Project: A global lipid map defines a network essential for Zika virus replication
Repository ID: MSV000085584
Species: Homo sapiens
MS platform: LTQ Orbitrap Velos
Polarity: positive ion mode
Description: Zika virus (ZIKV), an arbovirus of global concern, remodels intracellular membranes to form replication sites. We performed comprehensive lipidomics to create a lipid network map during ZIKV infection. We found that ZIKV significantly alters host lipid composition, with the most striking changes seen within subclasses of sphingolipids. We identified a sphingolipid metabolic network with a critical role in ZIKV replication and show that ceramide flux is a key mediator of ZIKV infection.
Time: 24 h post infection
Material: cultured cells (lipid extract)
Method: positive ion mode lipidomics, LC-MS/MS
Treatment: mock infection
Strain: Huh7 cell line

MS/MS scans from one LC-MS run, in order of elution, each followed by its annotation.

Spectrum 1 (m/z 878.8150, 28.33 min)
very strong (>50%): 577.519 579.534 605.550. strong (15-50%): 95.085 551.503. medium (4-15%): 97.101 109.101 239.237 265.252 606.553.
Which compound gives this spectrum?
Level 3: TG 52:1 | C55H104O6 | [M+NH4]+. Only the total of carbons and double bonds is known.
Annotated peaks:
95.085 C7H11+
97.101 C7H13+
109.101 C8H13+
239.237 C16H31O+
265.252 C18H33O+
551.503 C35H67O4+
577.519 C37H69O4+
579.534 C37H71O4+
605.550 C39H73O4+

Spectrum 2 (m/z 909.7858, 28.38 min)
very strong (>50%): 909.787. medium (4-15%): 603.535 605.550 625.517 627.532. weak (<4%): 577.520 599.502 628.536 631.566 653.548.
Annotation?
C57H106NaO6+; most likely C57H106O6 as [M+Na]+. No structure assigned. Confidence 0.96.
Annotated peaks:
577.520 C37H69O4+
603.535 C39H71O4+
605.550 C39H73O4+
625.517 C39H70NaO4+
653.548 C41H74NaO4+
909.787 C57H106NaO6+ (precursor)

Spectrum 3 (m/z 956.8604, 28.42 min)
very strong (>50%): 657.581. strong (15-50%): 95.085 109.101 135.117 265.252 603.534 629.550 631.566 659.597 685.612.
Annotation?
triacylglycerol; TG 58:4; C61H110O6; [M+NH4]+.
Annotated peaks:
95.085 C7H11+
109.101 C8H13+
135.117 C10H15+
265.252 C18H33O+
603.534 C39H71O4+
629.550 C41H73O4+
631.566 C41H75O4+
657.581 C43H77O4+
659.597 C43H79O4+
685.612 C45H81O4+

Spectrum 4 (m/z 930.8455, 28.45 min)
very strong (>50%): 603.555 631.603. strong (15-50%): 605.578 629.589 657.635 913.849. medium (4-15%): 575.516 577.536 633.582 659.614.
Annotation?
The ion is C59H112NO6+. Class: Glycerolipids. Confidence 1.00.
Annotated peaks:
603.555 C36H75O6+
629.589 C42H77O3+
631.603 C42H79O3+
633.582 C41H77O4+
913.849 C59H111NO5+•

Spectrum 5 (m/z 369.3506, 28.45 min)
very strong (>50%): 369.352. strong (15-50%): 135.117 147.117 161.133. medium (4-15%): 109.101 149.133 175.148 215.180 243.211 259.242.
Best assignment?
The ion is C27H45+. Class: Steroids and steroid derivatives. Confidence 1.00.
Annotated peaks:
109.101 C8H13+
135.117 C10H15+
147.117 C11H15+
149.133 C11H17+
161.133 C12H17+
175.148 C13H19+
215.180 C16H23+
243.211 C18H27+
259.242 C19H31+
369.352 C27H45+ (precursor)

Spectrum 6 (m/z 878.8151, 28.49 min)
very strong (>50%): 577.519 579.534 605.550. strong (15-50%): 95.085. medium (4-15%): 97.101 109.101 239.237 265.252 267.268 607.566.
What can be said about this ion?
triacylglycerol; TG 52:1; C55H104O6; [M+NH4]+.
Annotated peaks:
95.085 C7H11+
97.101 C7H13+
109.101 C8H13+
239.237 C16H31O+
265.252 C18H33O+
267.268 C18H35O+
577.519 C37H69O4+
579.534 C37H71O4+
605.550 C39H73O4+
607.566 C39H75O4+

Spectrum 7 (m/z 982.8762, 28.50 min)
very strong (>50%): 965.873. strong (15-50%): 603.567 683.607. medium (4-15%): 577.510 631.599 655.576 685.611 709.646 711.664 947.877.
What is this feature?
The ion is C63H116NO6+. Class: Glycerolipids. Confidence 1.00.
Annotated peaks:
711.664 C48H87O3+
965.873 C63H115NO5+•

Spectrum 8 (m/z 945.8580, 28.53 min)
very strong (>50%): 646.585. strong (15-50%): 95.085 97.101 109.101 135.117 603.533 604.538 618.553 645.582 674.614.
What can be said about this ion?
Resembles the [M+NH4]+ spectrum of TG 55:3 (m/z 916.8328); the precursor differs by +CH3N. Formula C59H109NO6, [M+NH4]+. The scaffold is a hypothesis.
Annotated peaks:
95.085 C7H11+
97.101 C7H13+
109.101 C8H13+
135.117 C10H15+
603.533 C39H71O4+
645.582 C42H77O4+

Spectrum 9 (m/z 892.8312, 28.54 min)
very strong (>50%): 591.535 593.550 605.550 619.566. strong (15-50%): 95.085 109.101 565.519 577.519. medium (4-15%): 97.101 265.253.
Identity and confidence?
Lipid: TG 53:1 (C56H106O6, [M+NH4]+).
Annotated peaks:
95.085 C7H11+
97.101 C7H13+
109.101 C8H13+
265.253 C18H33O+
565.519 C36H69O4+
577.519 C37H69O4+
591.535 C38H71O4+
593.550 C38H73O4+
605.550 C39H73O4+
619.566 C40H75O4+

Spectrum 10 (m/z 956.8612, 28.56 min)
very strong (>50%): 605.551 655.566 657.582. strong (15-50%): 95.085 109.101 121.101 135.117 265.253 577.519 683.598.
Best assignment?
Level 3: TG 58:4 | C61H110O6 | [M+NH4]+.
Annotated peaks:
95.085 C7H11+
109.101 C8H13+
121.101 C9H13+
135.117 C10H15+
265.253 C18H33O+
577.519 C37H69O4+
605.551 C39H73O4+
655.566 C43H75O4+
657.582 C43H77O4+
683.598 C45H79O4+

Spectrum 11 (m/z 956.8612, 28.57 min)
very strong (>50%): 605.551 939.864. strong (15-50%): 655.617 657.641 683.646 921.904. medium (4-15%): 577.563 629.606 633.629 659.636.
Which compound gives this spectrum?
The ion is C61H114NO6+. Confidence 0.92.
Annotated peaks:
605.551 C39H73O4+
629.606 C39H81O5+
657.641 C41H85O5+
939.864 C61H113NO5+•

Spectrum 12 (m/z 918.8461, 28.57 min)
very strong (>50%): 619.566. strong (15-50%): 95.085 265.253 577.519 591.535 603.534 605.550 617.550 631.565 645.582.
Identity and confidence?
[M+NH4]+ of TG 55:2, C58H108O6 (rule-based lipid annotation).
Annotated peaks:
95.085 C7H11+
265.253 C18H33O+
577.519 C37H69O4+
591.535 C38H71O4+
603.534 C39H71O4+
605.550 C39H73O4+
617.550 C40H73O4+
619.566 C40H75O4+
631.565 C41H75O4+
645.582 C42H77O4+
